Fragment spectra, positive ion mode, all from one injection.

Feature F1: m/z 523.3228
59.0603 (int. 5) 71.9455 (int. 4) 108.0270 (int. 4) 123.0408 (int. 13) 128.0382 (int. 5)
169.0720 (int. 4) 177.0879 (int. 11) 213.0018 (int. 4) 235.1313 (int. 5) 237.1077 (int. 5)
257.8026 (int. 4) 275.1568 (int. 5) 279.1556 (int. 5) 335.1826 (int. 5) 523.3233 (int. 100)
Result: Unknown. Retention 9.4 min.

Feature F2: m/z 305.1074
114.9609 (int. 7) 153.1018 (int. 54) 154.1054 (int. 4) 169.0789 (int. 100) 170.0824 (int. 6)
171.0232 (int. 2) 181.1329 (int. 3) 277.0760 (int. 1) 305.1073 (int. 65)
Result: diazinon, CCOP(=S)(OCC)Oc1cc(C)nc(C(C)C)n1; C12H21N2O3PS, [M+H]+. No standard was run. Class: Carboxylic acids and derivatives. (p = 0.93). Retention 9.3 min.
Candidates for C12H21N2O3PS [M+H]+, with the chance of each: diazinon, CCOP(=S)(OCC)Oc1cc(C)nc(C(C)C)n1 (0.93); none of these (0.07)
Peak assignments: 305.1073 C12H22N2O3PS+ precursor; 169.0789 C8H13N2S+; 114.9609 H4O3PS+

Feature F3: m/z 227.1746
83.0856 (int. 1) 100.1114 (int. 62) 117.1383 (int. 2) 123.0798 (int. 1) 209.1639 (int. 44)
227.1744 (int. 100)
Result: The ion is C12H23N2O2+. (p = 1.00). Retention 9.2 min.
Peak assignments: 227.1744 C12H23N2O2+ precursor; 209.1639 C12H21N2O+ loss of H2O; 100.1114 C6H14N+

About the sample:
Instrument: LTQ Orbitrap Elite
Material: sea spray aerosol on filter
Run type: standard
Data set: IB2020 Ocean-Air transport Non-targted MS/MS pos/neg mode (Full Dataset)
